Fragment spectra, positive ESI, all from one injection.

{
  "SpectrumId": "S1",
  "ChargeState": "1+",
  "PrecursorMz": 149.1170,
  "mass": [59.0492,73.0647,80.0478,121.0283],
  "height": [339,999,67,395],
  "ion": ["C3H7O+ loss of C4H10O2","C4H9O+ loss of C3H8O2","",""]
}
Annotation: C7H17O3+; most likely C7H16O3 as [M+H]+. No structure assigned. Likely class: Organooxygen compounds. Elutes at 807 s.
Ranked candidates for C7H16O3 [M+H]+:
  0.21 1-(1-methoxypropan-2-yloxy)propan-2-ol, COCC(C)OCC(C)O
  0.03 2-(2-methoxypropoxy)propan-1-ol, COC(C)COC(C)CO
  0.76 other

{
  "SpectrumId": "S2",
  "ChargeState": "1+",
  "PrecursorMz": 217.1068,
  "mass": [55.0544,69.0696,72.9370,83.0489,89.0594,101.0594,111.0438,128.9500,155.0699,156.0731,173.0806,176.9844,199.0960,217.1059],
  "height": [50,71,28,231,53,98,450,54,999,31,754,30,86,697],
  "ion": ["C4H7+ loss of C6H10O5","C5H9+ loss of C5H8O5","","C5H7O+ loss of C5H10O4","C4H9O2+ loss of C6H8O3","C5H9O2+ loss of C5H8O3","C6H7O2+ loss of C4H10O3","","C8H11O3+ loss of C2H6O2","","C8H13O4+ loss of C2H4O","","C10H15O4+ loss of H2O","precursor"]
}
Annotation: The ion is C10H17O5+. Elutes at 873 s.

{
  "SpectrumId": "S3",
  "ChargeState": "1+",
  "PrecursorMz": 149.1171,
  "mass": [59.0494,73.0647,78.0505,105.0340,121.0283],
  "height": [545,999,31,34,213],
  "ion": ["C3H7O+ loss of C4H10O2","C4H9O+ loss of C3H8O2","","",""]
}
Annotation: C7H17O3+; most likely C7H16O3 as [M+H]+. No structure assigned. Likely class: Organooxygen compounds. Elutes at 741 s.
Ranked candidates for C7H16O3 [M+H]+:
  0.21 1-(1-methoxypropan-2-yloxy)propan-2-ol, COCC(C)OCC(C)O
  0.03 2-(2-methoxypropoxy)propan-1-ol, COC(C)COC(C)CO
  0.76 other

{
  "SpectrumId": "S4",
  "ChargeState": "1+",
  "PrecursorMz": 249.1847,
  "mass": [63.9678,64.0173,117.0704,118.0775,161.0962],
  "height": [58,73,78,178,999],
  "ion": ["","","C9H9+ loss of C7H16O2","C9H10+•","C11H13O+ loss of C5H12O"]
}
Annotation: The ion is C16H25O2+. Elutes at 853 s.
Ranked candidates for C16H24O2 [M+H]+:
  0.14 2,5-bis(2-methylbutan-2-yl)cyclohexa-2,5-diene-1,4-dione, CCC(C)(C)C1=CC(=O)C(C(C)(C)CC)=CC1=O
  0.86 other

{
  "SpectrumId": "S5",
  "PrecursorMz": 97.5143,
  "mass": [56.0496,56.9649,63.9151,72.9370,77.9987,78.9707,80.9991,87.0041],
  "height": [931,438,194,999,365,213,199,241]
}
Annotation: Unknown. Elutes at 870 s.

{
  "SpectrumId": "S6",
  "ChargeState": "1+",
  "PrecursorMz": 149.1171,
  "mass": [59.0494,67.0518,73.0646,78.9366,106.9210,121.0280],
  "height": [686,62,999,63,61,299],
  "ion": ["C3H7O+ loss of C4H10O2","","C4H9O+ loss of C3H8O2","","",""]
}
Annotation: C7H17O3+; most likely C7H16O3 as [M+H]+. No structure assigned. Likely class: Organooxygen compounds. Elutes at 818 s.
Ranked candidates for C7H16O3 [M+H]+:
  0.21 1-(1-methoxypropan-2-yloxy)propan-2-ol, COCC(C)OCC(C)O
  0.03 2-(2-methoxypropoxy)propan-1-ol, COC(C)COC(C)CO
  0.76 other

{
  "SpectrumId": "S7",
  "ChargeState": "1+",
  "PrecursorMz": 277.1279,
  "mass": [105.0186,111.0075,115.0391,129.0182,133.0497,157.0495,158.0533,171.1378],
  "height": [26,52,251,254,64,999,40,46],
  "ion": ["C3H5O4+ loss of C9H16O3","C5H3O3+ loss of C7H18O4","C5H7O3+ loss of C7H14O4","C5H5O4+ loss of C7H16O3","C5H9O4+ loss of C7H12O3","C7H9O4+ loss of C5H12O3","",""]
}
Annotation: Triethyl citrate, C12H20O7, [M+H]+, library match (level 2). SMILES CCOC(=O)CC(O)(CC(=O)OCC)C(=O)OCC. Belongs to Organic acids and derivatives > Carboxylic acids and derivatives. Elutes at 708 s.

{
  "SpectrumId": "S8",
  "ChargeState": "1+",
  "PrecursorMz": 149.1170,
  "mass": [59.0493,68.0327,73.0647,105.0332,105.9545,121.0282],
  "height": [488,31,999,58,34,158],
  "ion": ["C3H7O+ loss of C4H10O2","","C4H9O+ loss of C3H8O2","","",""]
}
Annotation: C7H17O3+; most likely C7H16O3 as [M+H]+. No structure assigned. Likely class: Organooxygen compounds. Elutes at 710 s.
Ranked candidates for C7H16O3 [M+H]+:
  0.21 1-(1-methoxypropan-2-yloxy)propan-2-ol, COCC(C)OCC(C)O
  0.03 2-(2-methoxypropoxy)propan-1-ol, COC(C)COC(C)CO
  0.76 other

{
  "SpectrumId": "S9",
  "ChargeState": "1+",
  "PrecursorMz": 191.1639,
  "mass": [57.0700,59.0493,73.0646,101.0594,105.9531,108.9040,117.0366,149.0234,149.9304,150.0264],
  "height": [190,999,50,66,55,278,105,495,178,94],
  "ion": ["C4H9+ loss of C6H14O3","C3H7O+ loss of C7H16O2","C4H9O+ loss of C6H14O2","C5H9O2+ loss of C5H14O","","","","","",""]
}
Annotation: C10H23O3+; most likely C10H22O3 as [M+H]+. No structure assigned. Likely class: Organooxygen compounds. Elutes at 689 s.
Ranked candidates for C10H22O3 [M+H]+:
  0.17 1-(1-butoxypropan-2-yloxy)propan-2-ol, CCCCOCC(C)OCC(C)O
  0.03 3-(3-butoxypropoxy)propan-1-ol, CCCCOCCCOCCCO (in silico)
  0.80 other

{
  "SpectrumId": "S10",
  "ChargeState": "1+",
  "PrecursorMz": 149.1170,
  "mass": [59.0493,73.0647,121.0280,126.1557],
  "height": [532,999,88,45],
  "ion": ["C3H7O+ loss of C4H10O2","C4H9O+ loss of C3H8O2","",""]
}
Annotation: C7H17O3+; most likely C7H16O3 as [M+H]+. No structure assigned. Likely class: Organooxygen compounds. Elutes at 763 s.
Ranked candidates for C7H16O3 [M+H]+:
  0.21 1-(1-methoxypropan-2-yloxy)propan-2-ol, COCC(C)OCC(C)O
  0.03 2-(2-methoxypropoxy)propan-1-ol, COC(C)COC(C)CO
  0.76 other

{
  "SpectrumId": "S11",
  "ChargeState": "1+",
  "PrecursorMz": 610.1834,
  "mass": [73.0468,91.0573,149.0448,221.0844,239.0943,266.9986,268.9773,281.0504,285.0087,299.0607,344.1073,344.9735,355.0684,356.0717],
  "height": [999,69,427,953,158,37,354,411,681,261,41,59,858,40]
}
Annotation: Unassigned. Elutes at 832 s.

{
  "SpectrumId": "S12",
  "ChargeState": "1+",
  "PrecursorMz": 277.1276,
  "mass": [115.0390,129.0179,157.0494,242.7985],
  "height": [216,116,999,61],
  "ion": ["C5H7O3+ loss of C7H14O4","C5H5O4+ loss of C7H16O3","C7H9O4+ loss of C5H12O3",""]
}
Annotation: Triethyl citrate, CCOC(=O)CC(O)(CC(=O)OCC)C(=O)OCC; C12H20O7, [M+H]+. No standard was run. Likely class: Carboxylic acids and derivatives. Elutes at 761 s.
Ranked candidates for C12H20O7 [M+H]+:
  0.96 Triethyl citrate, CCOC(=O)CC(O)(CC(=O)OCC)C(=O)OCC
  0.04 other

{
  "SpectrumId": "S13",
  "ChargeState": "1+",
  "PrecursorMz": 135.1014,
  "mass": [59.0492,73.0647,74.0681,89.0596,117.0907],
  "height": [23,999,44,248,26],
  "ion": ["","C4H9O+ loss of C2H6O2","","C4H9O2+ loss of C2H6O",""]
}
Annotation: The ion is C6H15O3+. Likely class: Organooxygen compounds. Elutes at 672 s.

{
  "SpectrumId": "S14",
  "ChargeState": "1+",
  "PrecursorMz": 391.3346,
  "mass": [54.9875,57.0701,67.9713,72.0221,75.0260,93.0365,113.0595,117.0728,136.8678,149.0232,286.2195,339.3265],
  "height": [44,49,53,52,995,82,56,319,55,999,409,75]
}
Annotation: Unknown. Elutes at 719 s.

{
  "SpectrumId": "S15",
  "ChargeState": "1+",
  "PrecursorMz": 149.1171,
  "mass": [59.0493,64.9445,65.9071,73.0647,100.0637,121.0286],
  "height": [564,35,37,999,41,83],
  "ion": ["C3H7O+ loss of C4H10O2","","","C4H9O+ loss of C3H8O2","",""]
}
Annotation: C7H17O3+; most likely C7H16O3 as [M+H]+. No structure assigned. Likely class: Organooxygen compounds. Elutes at 752 s.
Ranked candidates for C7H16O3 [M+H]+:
  0.21 1-(1-methoxypropan-2-yloxy)propan-2-ol, COCC(C)OCC(C)O
  0.03 2-(2-methoxypropoxy)propan-1-ol, COC(C)COC(C)CO
  0.76 other

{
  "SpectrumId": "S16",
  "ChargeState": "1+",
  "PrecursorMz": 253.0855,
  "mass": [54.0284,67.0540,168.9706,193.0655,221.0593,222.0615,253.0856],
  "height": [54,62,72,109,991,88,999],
  "ion": ["","C5H7+ loss of C11H6O3","","C14H9O+ loss of C2H4O2","C15H9O2+ loss of CH4O","","precursor"]
}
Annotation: The ion is C16H13O3+. Elutes at 704 s.

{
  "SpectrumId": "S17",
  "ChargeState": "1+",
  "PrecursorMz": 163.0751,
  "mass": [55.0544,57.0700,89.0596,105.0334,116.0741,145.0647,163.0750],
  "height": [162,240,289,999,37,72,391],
  "ion": ["C4H7+ loss of C6H4O2","","","C7H5O+ loss of C3H6O","","C10H9O+ loss of H2O","precursor"]
}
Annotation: The ion is C10H11O2+. Elutes at 671 s.

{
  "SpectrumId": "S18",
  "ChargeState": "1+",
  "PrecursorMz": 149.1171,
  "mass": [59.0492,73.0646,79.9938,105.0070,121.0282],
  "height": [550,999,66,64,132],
  "ion": ["C3H7O+ loss of C4H10O2","C4H9O+ loss of C3H8O2","","",""]
}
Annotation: C7H17O3+; most likely C7H16O3 as [M+H]+. No structure assigned. Likely class: Organooxygen compounds. Elutes at 828 s.
Ranked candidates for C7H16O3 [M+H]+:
  0.21 1-(1-methoxypropan-2-yloxy)propan-2-ol, COCC(C)OCC(C)O
  0.03 2-(2-methoxypropoxy)propan-1-ol, COC(C)COC(C)CO
  0.76 other

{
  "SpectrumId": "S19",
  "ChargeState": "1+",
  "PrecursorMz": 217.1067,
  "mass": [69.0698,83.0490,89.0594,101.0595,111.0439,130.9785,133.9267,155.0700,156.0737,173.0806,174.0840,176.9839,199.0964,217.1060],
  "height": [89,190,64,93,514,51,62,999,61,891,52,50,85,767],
  "ion": ["C5H9+ loss of C5H8O5","C5H7O+ loss of C5H10O4","C4H9O2+ loss of C6H8O3","C5H9O2+ loss of C5H8O3","C6H7O2+ loss of C4H10O3","","","C8H11O3+ loss of C2H6O2","","C8H13O4+ loss of C2H4O","","","C10H15O4+ loss of H2O","precursor"]
}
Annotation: The ion is C10H17O5+. Elutes at 884 s.

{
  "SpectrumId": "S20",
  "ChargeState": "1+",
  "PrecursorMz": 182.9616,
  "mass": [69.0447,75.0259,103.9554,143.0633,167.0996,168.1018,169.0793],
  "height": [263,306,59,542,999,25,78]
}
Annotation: Unassigned. Elutes at 708 s.

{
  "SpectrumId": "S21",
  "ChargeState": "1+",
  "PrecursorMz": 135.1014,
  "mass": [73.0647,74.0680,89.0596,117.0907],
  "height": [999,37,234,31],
  "ion": ["C4H9O+ loss of C2H6O2","","C4H9O2+ loss of C2H6O",""]
}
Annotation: The ion is C6H15O3+. Likely class: Organooxygen compounds. Elutes at 896 s.

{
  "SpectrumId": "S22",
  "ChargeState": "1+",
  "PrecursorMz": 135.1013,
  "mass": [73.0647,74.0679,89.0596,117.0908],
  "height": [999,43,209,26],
  "ion": ["C4H9O+ loss of C2H6O2","","C4H9O2+ loss of C2H6O",""]
}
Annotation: The ion is C6H15O3+. Elutes at 693 s.

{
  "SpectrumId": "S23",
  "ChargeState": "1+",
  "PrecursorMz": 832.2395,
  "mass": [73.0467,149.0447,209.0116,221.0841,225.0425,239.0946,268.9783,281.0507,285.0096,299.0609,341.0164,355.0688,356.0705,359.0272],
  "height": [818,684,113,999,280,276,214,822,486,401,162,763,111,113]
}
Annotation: Unknown. Elutes at 820 s.

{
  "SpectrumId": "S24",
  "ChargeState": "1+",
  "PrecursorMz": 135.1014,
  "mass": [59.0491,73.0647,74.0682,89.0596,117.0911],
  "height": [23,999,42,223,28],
  "ion": ["","C4H9O+ loss of C2H6O2","","C4H9O2+ loss of C2H6O",""]
}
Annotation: The ion is C6H15O3+. Likely class: Organooxygen compounds. Elutes at 886 s.

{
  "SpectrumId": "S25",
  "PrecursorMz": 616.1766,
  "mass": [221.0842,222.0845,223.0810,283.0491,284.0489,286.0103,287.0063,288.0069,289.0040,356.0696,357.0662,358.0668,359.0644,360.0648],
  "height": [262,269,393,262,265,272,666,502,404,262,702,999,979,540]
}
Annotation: No confident match or formula. Elutes at 793 s.

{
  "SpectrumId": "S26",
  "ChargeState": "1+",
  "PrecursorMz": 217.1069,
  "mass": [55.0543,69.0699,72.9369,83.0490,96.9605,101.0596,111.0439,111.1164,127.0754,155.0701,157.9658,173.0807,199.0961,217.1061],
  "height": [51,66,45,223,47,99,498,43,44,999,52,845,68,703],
  "ion": ["C4H7+ loss of C6H10O5","C5H9+ loss of C5H8O5","","C5H7O+ loss of C5H10O4","","C5H9O2+ loss of C5H8O3","C6H7O2+ loss of C4H10O3","C8H15+ loss of C2H2O5","C7H11O2+ loss of C3H6O3","C8H11O3+ loss of C2H6O2","","C8H13O4+ loss of C2H4O","C10H15O4+ loss of H2O","precursor"]
}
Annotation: The ion is C10H17O5+. Elutes at 894 s.

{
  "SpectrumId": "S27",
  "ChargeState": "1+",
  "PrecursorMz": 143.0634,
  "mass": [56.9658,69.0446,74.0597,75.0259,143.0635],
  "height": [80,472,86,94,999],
  "ion": ["","C3H5N2+ loss of C3H6S","","C3H7S+ loss of C3H4N2","precursor"]
}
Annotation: C6H11N2S+; most likely C6H10N2S as [M+H]+. No structure assigned. Elutes at 842 s.
Ranked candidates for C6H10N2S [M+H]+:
  0.09 2-pyrazol-1-ylpropane-2-thiol, CC(C)(S)n1cccn1
  0.05 2-imidazol-1-ylpropane-2-thiol, CC(C)(S)n1ccnc1
  0.04 3-imidazol-1-ylpropane-1-thiol, SCCCn1ccnc1
  0.82 other

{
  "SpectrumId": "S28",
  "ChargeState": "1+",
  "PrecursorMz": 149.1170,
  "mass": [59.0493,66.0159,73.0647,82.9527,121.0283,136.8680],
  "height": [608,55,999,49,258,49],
  "ion": ["C3H7O+ loss of C4H10O2","","C4H9O+ loss of C3H8O2","","",""]
}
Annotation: C7H17O3+; most likely C7H16O3 as [M+H]+. No structure assigned. Likely class: Organooxygen compounds. Elutes at 779 s.
Ranked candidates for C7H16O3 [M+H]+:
  0.21 1-(1-methoxypropan-2-yloxy)propan-2-ol, COCC(C)OCC(C)O
  0.03 2-(2-methoxypropoxy)propan-1-ol, COC(C)COC(C)CO
  0.76 other

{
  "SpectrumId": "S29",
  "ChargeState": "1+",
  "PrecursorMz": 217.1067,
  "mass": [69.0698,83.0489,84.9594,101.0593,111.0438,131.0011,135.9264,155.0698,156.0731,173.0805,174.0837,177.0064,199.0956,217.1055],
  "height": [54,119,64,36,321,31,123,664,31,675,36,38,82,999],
  "ion": ["C5H9+ loss of C5H8O5","C5H7O+ loss of C5H10O4","","C5H9O2+ loss of C5H8O3","C6H7O2+ loss of C4H10O3","","","C8H11O3+ loss of C2H6O2","","C8H13O4+ loss of C2H4O","","","C10H15O4+ loss of H2O","precursor"]
}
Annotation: The ion is C10H17O5+. Elutes at 862 s.

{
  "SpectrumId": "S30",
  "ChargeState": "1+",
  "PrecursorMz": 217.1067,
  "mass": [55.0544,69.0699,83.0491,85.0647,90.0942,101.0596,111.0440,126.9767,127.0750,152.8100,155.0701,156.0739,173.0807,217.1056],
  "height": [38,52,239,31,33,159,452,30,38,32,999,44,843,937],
  "ion": ["","C5H9+ loss of C5H8O5","C5H7O+ loss of C5H10O4","","","C5H9O2+ loss of C5H8O3","C6H7O2+ loss of C4H10O3","","","","C8H11O3+ loss of C2H6O2","","C8H13O4+ loss of C2H4O","precursor"]
}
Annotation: The ion is C10H17O5+. Elutes at 666 s.

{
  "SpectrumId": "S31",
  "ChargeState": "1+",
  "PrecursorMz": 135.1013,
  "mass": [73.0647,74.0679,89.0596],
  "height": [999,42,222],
  "ion": ["C4H9O+ loss of C2H6O2","","C4H9O2+ loss of C2H6O"]
}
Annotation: The ion is C6H15O3+. Elutes at 704 s.

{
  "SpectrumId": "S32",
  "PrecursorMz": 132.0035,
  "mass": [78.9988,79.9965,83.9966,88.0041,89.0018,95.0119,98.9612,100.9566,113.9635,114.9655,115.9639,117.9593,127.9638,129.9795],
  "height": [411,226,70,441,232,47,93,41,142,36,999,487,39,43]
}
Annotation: Unassigned. Elutes at 864 s.

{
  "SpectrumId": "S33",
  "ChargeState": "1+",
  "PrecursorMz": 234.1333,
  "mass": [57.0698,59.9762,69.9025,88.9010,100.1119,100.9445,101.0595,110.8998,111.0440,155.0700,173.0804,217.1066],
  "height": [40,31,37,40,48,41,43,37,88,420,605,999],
  "ion": ["C4H9+ loss of C6H11NO5","","","","","","C5H9O2+ loss of C5H11NO3","","C6H7O2+ loss of C4H13NO3","C8H11O3+ loss of C2H9NO2","C8H13O4+ loss of C2H7NO","C10H17O5+ loss of NH3"]
}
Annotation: The ion is C10H20NO5+. Elutes at 665 s.

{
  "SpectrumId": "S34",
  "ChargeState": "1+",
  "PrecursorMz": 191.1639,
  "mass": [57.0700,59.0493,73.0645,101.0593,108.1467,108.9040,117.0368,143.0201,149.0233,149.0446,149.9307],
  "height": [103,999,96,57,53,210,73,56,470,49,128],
  "ion": ["C4H9+ loss of C6H14O3","C3H7O+ loss of C7H16O2","C4H9O+ loss of C6H14O2","C5H9O2+ loss of C5H14O","","","","","","",""]
}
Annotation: C10H23O3+; most likely C10H22O3 as [M+H]+. No structure assigned. Likely class: Organooxygen compounds. Elutes at 700 s.
Ranked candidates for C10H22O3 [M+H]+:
  0.17 1-(1-butoxypropan-2-yloxy)propan-2-ol, CCCCOCC(C)OCC(C)O
  0.03 3-(3-butoxypropoxy)propan-1-ol, CCCCOCCCOCCCO (in silico)
  0.80 other

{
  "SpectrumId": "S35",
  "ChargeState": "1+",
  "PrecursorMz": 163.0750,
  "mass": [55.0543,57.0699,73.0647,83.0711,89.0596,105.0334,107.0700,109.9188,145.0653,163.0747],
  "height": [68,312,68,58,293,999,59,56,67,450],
  "ion": ["C4H7+ loss of C6H4O2","","","","","C7H5O+ loss of C3H6O","","","C10H9O+ loss of H2O","precursor"]
}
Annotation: The ion is C10H11O2+. Elutes at 685 s.

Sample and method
Listed for the study as a whole: Aspergillaceae sp., Meruliaceae sp.
Mass spectrometer: Q Exactive Plus
Study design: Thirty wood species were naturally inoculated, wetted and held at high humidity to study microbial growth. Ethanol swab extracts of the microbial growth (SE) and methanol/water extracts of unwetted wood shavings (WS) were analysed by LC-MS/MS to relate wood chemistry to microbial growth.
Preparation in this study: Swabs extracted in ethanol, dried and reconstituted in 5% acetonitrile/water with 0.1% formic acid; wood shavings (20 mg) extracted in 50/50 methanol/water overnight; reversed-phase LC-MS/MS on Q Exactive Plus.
This injection: extract: ethanol swab extract; material: surface swab of wetted wood coupon (microbial growth); method: reverse phase LC-MS/MS, Q Exactive Plus
Title: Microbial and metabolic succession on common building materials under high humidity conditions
